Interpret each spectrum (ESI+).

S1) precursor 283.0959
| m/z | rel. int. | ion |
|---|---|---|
| 50.9564 | 41 |  |
| 54.9305 | 49 |  |
| 70.0654 | 69 |  |
| 112.1111 | 52 |  |
| 123.0441 | 58 | C7H7O2+ |
| 131.0489 | 353 | C9H7O+ |
| 173.0594 | 508 | C11H9O2+ |
| 195.0800 | 118 | C14H11O+ |
| 223.0751 | 95 | C15H11O2+ |
| 237.0915 | 85 | C16H13O2+ |
| 241.0863 | 340 | C15H13O3+ |
| 265.0856 | 423 | C17H13O3+ |
| 283.0961 | 999 | precursor |
Interpretation: Formula only (level 4): ion C17H15O4+; adduct uncertain. Eluted at 200 s.

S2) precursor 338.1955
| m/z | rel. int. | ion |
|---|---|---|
| 52.9391 | 44 |  |
| 54.0427 | 48 |  |
| 55.9760 | 45 |  |
| 86.0965 | 995 | C5H12N+ |
| 105.0698 | 56 | C8H9+ |
| 119.0856 | 246 | C9H11+ |
| 132.1021 | 571 | C6H14NO2+ |
| 133.0654 | 60 | C9H9O+ |
| 133.1019 | 98 | C10H13+ |
| 143.0855 | 92 | C11H11+ |
| 147.0802 | 396 | C10H11O+ |
| 161.0960 | 999 | C11H13O+ |
| 189.0909 | 865 | C12H13O2+ |
| 257.2322 | 57 |  |
| 274.1800 | 415 | C17H24NO2+ |
| 292.1905 | 317 | C17H26NO3+ |
| 320.1864 | 84 | C18H26NO4+ |
| 338.1956 | 403 | precursor |
Interpretation: The ion is C18H28NO5+. Class: Carboxylic acids and derivatives. Eluted at 200 s.

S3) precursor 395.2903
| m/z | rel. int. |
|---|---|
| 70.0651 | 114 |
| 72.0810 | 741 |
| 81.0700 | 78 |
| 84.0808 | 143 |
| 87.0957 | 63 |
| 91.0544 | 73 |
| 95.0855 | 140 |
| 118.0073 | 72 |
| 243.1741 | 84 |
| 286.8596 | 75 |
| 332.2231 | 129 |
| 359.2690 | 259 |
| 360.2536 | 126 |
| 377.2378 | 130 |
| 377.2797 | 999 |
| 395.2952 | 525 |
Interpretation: Unassigned. Eluted at 201 s.

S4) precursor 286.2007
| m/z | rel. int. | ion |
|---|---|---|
| 60.0812 | 80 | C3H10N+ |
| 85.0284 | 999 | C4H5O2+ |
| 97.1011 | 66 | C7H13+ |
| 227.1277 | 94 | C12H19O4+ |
| 268.2267 | 108 |  |
| 286.2007 | 366 | precursor |
Interpretation: The ion is C15H28NO4+. Class: Fatty Acyls. Eluted at 204 s.

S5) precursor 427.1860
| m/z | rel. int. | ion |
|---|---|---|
| 86.0965 | 51 | C5H12N+ |
| 89.1074 | 91 | C4H13N2+ |
| 145.0284 | 241 | C9H5O2+ |
| 163.0391 | 220 | C9H7O3+ |
| 177.0545 | 999 | C10H9O3+ |
| 251.1395 | 130 | C13H19N2O3+ |
| 265.1543 | 414 | C14H21N2O3+ |
Interpretation: Ion C23H27N2O6+, likely [M+H]+ of C23H26N2O6; structure open. Class: Phenols. Eluted at 209 s.
Ranked candidates for C23H26N2O6 [M+H]+: COc1cc(C=CC(=O)NCCCCNC(=O)C=Cc2ccc(O)c(O)c2)ccc1O (in silico): 0.20; none of these: 0.80

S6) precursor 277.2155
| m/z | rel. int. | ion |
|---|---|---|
| 55.0548 | 102 | C4H7+ |
| 62.0023 | 53 |  |
| 67.0546 | 265 | C5H7+ |
| 69.0701 | 89 | C5H9+ |
| 79.0545 | 161 | C6H7+ |
| 81.0700 | 310 | C6H9+ |
| 84.0813 | 81 |  |
| 91.0543 | 83 | C7H7+ |
| 93.0698 | 539 | C7H9+ |
| 95.0490 | 92 | C6H7O+ |
| 95.0856 | 305 | C7H11+ |
| 107.0855 | 285 | C8H11+ |
| 109.1013 | 98 | C8H13+ |
| 119.0858 | 65 | C9H11+ |
| 121.1013 | 351 | C9H13+ |
| 123.0801 | 64 | C8H11O+ |
| 131.0856 | 83 | C10H11+ |
| 133.1007 | 128 | C10H13+ |
| 135.1169 | 403 | C10H15+ |
| 145.1015 | 87 | C11H13+ |
| 147.1169 | 120 | C11H15+ |
| 149.1329 | 85 | C11H17+ |
| 159.1171 | 78 | C12H15+ |
| 163.1481 | 82 | C12H19+ |
| 175.1479 | 92 | C13H19+ |
| 277.2157 | 999 | precursor |
Interpretation: C18H30O3, seen as [M+H-H2O]+: FA 18:3;O. The places of the oxygens and of any double bond are not determined. Class: fatty acid. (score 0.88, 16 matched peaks). Eluted at 210 s.

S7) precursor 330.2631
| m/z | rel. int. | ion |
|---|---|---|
| 60.0812 | 31 | C3H10N+ |
| 65.8813 | 20 |  |
| 67.0547 | 86 | C5H7+ |
| 69.0700 | 40 | C5H9+ |
| 69.8927 | 23 |  |
| 70.0652 | 40 | C4H8N+ |
| 81.0701 | 57 | C6H9+ |
| 85.0283 | 117 | C4H5O2+ |
| 93.0697 | 57 | C7H9+ |
| 95.0858 | 99 | C7H11+ |
| 107.0860 | 26 | C8H11+ |
| 109.1012 | 154 | C8H13+ |
| 121.1008 | 43 | C9H13+ |
| 123.0437 | 50 | C7H7O2+ |
| 133.0997 | 28 |  |
| 138.1277 | 28 | C9H16N+ |
| 147.0435 | 50 |  |
| 165.0547 | 55 |  |
| 169.1220 | 38 | C10H17O2+ |
| 193.1505 | 26 |  |
| 209.1034 | 37 |  |
| 224.8876 | 26 |  |
| 276.2321 | 34 | C18H30NO+ |
| 294.2426 | 275 | C18H32NO2+ |
| 312.2526 | 490 | C18H34NO3+ |
| 330.2632 | 999 | precursor |
Interpretation: Ion C18H36NO4+, likely [M+H]+ of C18H35NO4; structure open. Eluted at 211 s.

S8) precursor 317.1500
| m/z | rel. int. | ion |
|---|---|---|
| 91.9116 | 52 |  |
| 93.0697 | 53 | C7H9+ |
| 95.0856 | 43 | C7H11+ |
| 119.0854 | 50 | C9H11+ |
| 132.0803 | 46 | C9H10N+ |
| 136.0758 | 285 | C8H10NO+ |
| 148.0756 | 814 | C9H10NO+ |
| 149.0955 | 47 | C10H13O+ |
| 166.0862 | 963 | C9H12NO2+ |
| 174.0913 | 180 | C11H12NO+ |
| 194.0811 | 999 | C10H12NO3+ |
| 229.1342 | 72 | C14H17N2O+ |
| 271.1439 | 192 | C16H19N2O2+ |
| 289.1551 | 40 | C16H21N2O3+ |
| 299.1378 | 66 | C17H19N2O3+ |
Interpretation: The ion is C17H21N2O4+. Eluted at 214 s.

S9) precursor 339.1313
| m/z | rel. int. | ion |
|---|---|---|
| 69.0701 | 73 | C5H9+ |
| 95.0854 | 74 | C7H11+ |
| 109.1009 | 73 | C8H13+ |
| 119.0855 | 67 | C9H11+ |
| 130.0660 | 70 | C9H8N+ |
| 139.1116 | 67 | C9H15O+ |
| 217.0707 | 924 | C10H12NNaO3+• |
| 274.1113 | 56 |  |
| 311.1360 | 73 | C16H20N2NaO3+ |
| 339.1316 | 999 | precursor |
Interpretation: The ion is C17H20N2NaO4+. This ion alone may not settle the call. Eluted at 214 s.

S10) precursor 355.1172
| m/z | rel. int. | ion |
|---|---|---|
| 253.0856 | 42 | C16H13O3+ |
| 271.0961 | 231 | C16H15O4+ |
| 277.0864 | 35 | C18H13O3+ |
| 281.0806 | 225 | C17H13O4+ |
| 283.0955 | 39 | C17H15O4+ |
| 295.0965 | 38 | C18H15O4+ |
| 298.0834 | 55 |  |
| 309.1122 | 58 | C19H17O4+ |
| 313.1065 | 816 | C18H17O5+ |
| 314.1107 | 67 |  |
| 355.1178 | 999 | precursor |
Interpretation: The ion is C20H19O6+. Eluted at 215 s.

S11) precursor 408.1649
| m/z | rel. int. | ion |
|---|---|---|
| 63.0313 | 48 |  |
| 84.0807 | 61 |  |
| 113.0559 | 54 |  |
| 243.0219 | 58 |  |
| 313.1064 | 597 | C18H17O5+ |
| 355.1175 | 999 | C20H19O6+ |
| 356.1211 | 97 |  |
| 373.1283 | 129 | C20H21O7+ |
Interpretation: Ion C20H26NO8+, likely [M+NH4]+ of C20H22O8; structure open. Eluted at 216 s.
Ranked candidates for C20H22O8 [M+NH4]+: COc1cc(CCC(=O)O)cc(-c2cc(CCC(=O)O)cc(OC)c2O)c1O: 0.18; none of these: 0.82

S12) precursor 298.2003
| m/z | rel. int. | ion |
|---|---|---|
| 73.0013 | 55 |  |
| 84.0807 | 67 | C5H10N+ |
| 85.0285 | 999 | C4H5O2+ |
| 95.0860 | 83 | C7H11+ |
| 109.1012 | 148 | C8H13+ |
| 167.0814 | 122 |  |
| 239.1277 | 241 | C13H19O4+ |
| 298.2002 | 390 | precursor |
Interpretation: The ion is C16H28NO4+. Class: Fatty Acyls. Eluted at 216 s.

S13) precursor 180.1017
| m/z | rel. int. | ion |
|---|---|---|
| 56.9651 | 24 |  |
| 65.0390 | 17 | C5H5+ |
| 67.0549 | 14 | C5H7+ |
| 81.0700 | 14 |  |
| 93.0700 | 16 | C7H9+ |
| 110.0964 | 19 | C7H12N+ |
| 116.0015 | 13 |  |
| 120.0807 | 156 | C8H10N+ |
| 121.0641 | 16 | C8H9O+ |
| 121.0887 | 98 | C8H11N+• |
| 134.0966 | 17 | C9H12N+ |
| 136.1121 | 33 | C9H14N+ |
| 138.0911 | 162 | C8H12NO+ |
| 142.8609 | 14 |  |
| 162.0906 | 28 |  |
| 180.1017 | 999 | precursor |
Interpretation: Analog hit: Methyl nicotinate | COC(=O)c1cccnc1 | [M+H]+ | delta +42.0470 | +C3H6. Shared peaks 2, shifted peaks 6. Ion C10H14NO2+, neutral C10H13NO2. The link is tentative. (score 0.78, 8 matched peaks). Eluted at 217 s.

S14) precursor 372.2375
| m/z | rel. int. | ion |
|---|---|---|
| 60.0812 | 192 | C3H10N+ |
| 81.0701 | 86 | C6H9+ |
| 85.0284 | 999 | C4H5O2+ |
| 91.0541 | 46 | C7H7+ |
| 105.0696 | 44 | C8H9+ |
| 119.0853 | 44 | C9H11+ |
| 121.1010 | 42 | C9H13+ |
| 123.1168 | 45 | C9H15+ |
| 144.1017 | 45 | C7H14NO2+ |
| 147.1168 | 263 | C11H15+ |
| 157.1010 | 43 | C12H13+ |
| 165.1275 | 168 | C11H17O+ |
| 175.1115 | 91 | C12H15O+ |
| 193.1224 | 103 | C12H17O2+ |
| 267.1591 | 185 | C15H23O4+ |
| 295.1536 | 41 | C16H23O5+ |
| 372.2387 | 821 | precursor |
Interpretation: Lipid: CAR 12:2;O2 (C19H33NO6, [M+H]+). Eluted at 218 s.

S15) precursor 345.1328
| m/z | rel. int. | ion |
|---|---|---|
| 137.0597 | 174 | C8H9O2+ |
| 149.0596 | 53 | C9H9O2+ |
| 161.0597 | 257 | C10H9O2+ |
| 175.0755 | 59 | C11H11O2+ |
| 179.0702 | 42 | C10H11O3+ |
| 193.0649 | 49 | C14H9O+ |
| 203.0701 | 179 | C12H11O3+ |
| 221.0606 | 143 |  |
| 225.0910 | 170 | C15H13O2+ |
| 253.0859 | 442 | C16H13O3+ |
| 267.1017 | 169 | C17H15O3+ |
| 277.0860 | 87 | C18H13O3+ |
| 285.1118 | 999 | C17H17O4+ |
| 286.1153 | 67 |  |
| 295.0954 | 123 | C18H15O4+ |
| 309.1119 | 159 | C19H17O4+ |
| 327.1224 | 587 | C19H19O5+ |
| 328.1253 | 65 |  |
| 345.1341 | 75 | precursor |
Interpretation: Ion C19H21O6+, likely [M+H]+ of C19H20O6; structure open. Eluted at 225 s.

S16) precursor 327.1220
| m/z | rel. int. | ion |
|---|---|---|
| 66.9064 | 12 |  |
| 105.0700 | 18 | C8H9+ |
| 121.1006 | 15 | C9H13+ |
| 137.0596 | 74 | C8H9O2+ |
| 149.0596 | 17 | C9H9O2+ |
| 161.0592 | 47 | C10H9O2+ |
| 174.1176 | 14 |  |
| 175.0753 | 22 | C11H11O2+ |
| 179.0697 | 14 | C10H11O3+ |
| 188.0466 | 54 | C11H8O3+• |
| 191.0701 | 24 | C11H11O3+ |
| 193.0643 | 12 | C14H9O+ |
| 203.0698 | 265 | C12H11O3+ |
| 205.0857 | 17 | C12H13O3+ |
| 221.0596 | 74 | C15H9O2+ |
| 225.0908 | 59 | C15H13O2+ |
| 253.0860 | 123 | C16H13O3+ |
| 257.1184 | 12 | C16H17O3+ |
| 267.1013 | 102 | C17H15O3+ |
| 277.0859 | 25 | C18H13O3+ |
| 285.1116 | 204 | C17H17O4+ |
| 295.0953 | 111 | C18H15O4+ |
| 309.1118 | 148 | C19H17O4+ |
| 310.1162 | 15 |  |
| 327.1222 | 999 | precursor |
Interpretation: The ion is C19H19O5+. Eluted at 225 s.

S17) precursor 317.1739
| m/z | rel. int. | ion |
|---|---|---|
| 81.0701 | 153 | C6H9+ |
| 93.0699 | 187 | C7H9+ |
| 95.0856 | 525 | C7H11+ |
| 107.0856 | 171 | C8H11+ |
| 109.1014 | 273 | C8H13+ |
| 119.0860 | 174 | C9H11+ |
| 121.1013 | 290 | C9H13+ |
| 123.1165 | 549 | C9H15+ |
| 147.1169 | 236 | C11H15+ |
| 159.0809 | 199 | C11H11O+ |
| 159.1165 | 303 | C12H15+ |
| 163.1479 | 195 | C12H19+ |
| 177.0549 | 166 | C10H9O3+ |
| 183.1168 | 159 | C14H15+ |
| 187.1114 | 193 | C13H15O+ |
| 195.0651 | 305 | C10H11O4+ |
| 213.1623 | 210 |  |
| 219.1378 | 156 | C14H19O2+ |
| 229.1221 | 194 | C15H17O2+ |
| 253.1946 | 175 |  |
| 257.1155 | 245 |  |
| 271.1685 | 240 | C18H23O2+ |
| 271.2043 | 193 |  |
| 275.1285 | 509 | C16H19O4+ |
| 289.1788 | 163 | C18H25O3+ |
| 299.1627 | 687 | C19H23O3+ |
| 299.1977 | 199 |  |
| 317.1753 | 999 | precursor |
Interpretation: The ion is C19H25O4+. Eluted at 227 s.

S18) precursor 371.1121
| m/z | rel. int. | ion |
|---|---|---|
| 91.9124 | 29 |  |
| 137.0595 | 20 | C8H9O2+ |
| 181.0493 | 87 | C9H9O4+ |
| 203.0694 | 87 | C12H11O3+ |
| 223.0600 | 27 | C11H11O5+ |
| 283.0966 | 26 | C17H15O4+ |
| 310.0827 | 19 |  |
| 311.0904 | 431 | C18H15O5+ |
| 313.0692 | 26 | C17H13O6+ |
| 325.1073 | 51 | C19H17O5+ |
| 328.0914 | 87 |  |
| 339.0865 | 26 | C19H15O6+ |
| 353.2473 | 19 |  |
| 356.0887 | 28 |  |
| 371.1121 | 999 | precursor |
Interpretation: The ion is C20H19O7+. Eluted at 228 s.

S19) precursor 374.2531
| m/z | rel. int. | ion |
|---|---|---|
| 60.0812 | 224 | C3H10N+ |
| 81.0700 | 40 | C6H9+ |
| 85.0285 | 999 | C4H5O2+ |
| 144.1017 | 52 | C7H14NO2+ |
| 149.1324 | 203 | C11H17+ |
| 167.1430 | 168 | C11H19O+ |
| 213.1484 | 58 | C12H21O3+ |
| 231.1590 | 372 | C12H23O4+ |
| 269.1745 | 56 | C15H25O4+ |
| 297.1687 | 62 | C16H25O5+ |
| 315.1794 | 82 | C16H27O6+ |
| 374.2535 | 881 | precursor |
Interpretation: Lipid: CAR 12:1;O2 (C19H35NO6, [M+H]+). Eluted at 230 s.

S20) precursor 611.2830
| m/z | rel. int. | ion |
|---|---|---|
| 202.0831 | 172 |  |
| 311.1371 | 40 | C16H20N2NaO3+ |
| 313.1526 | 69 | C16H22N2NaO3+ |
| 321.1567 | 175 |  |
| 325.1510 | 47 |  |
| 365.1469 | 999 |  |
| 366.1500 | 99 |  |
| 490.2294 | 46 | C26H33N3NaO5+ |
| 611.2850 | 99 | precursor |
Interpretation: Ion C33H40N4NaO6+, likely [M+Na]+ of C33H40N4O6; structure open. Class: Tetrapyrroles and derivatives. Eluted at 231 s.
Ranked candidates for C33H40N4O6 [M+Na]+: C=CC1=C(C)C(Cc2[nH]c(Cc3[nH]c(CC4NC(=O)C(C)=C4C=C)c(C)c3CCC(=O)O)c(CCC(=O)O)c2C)NC1=O: 0.46; C=CC1=C(C)C(Cc2[nH]c(Cc3[nH]c(CC4NC(=O)C(C=C)=C4C)c(C)c3CCC(=O)O)c(CCC(=O)O)c2C)NC1=O (in silico): 0.04; none of these: 0.50

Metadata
Organism: Mus musculus
Acquired on: Q Exactive
Study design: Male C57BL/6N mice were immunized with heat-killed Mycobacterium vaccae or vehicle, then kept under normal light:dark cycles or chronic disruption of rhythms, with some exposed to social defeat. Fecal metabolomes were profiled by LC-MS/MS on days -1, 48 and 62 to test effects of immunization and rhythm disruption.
Run details: social defeat: SHC; setting: normal light:dark cycle; treatment: heat-killed Mycobacterium vaccae immunization (vs vehicle); strain: C57BL/6N; method: C18 reverse phase, positive mode, Q Exactive; material: feces; latitude and longitude as deposited: 40.10 N, 107.25 W; time: day 48
Dataset: ONR Primary - Stool
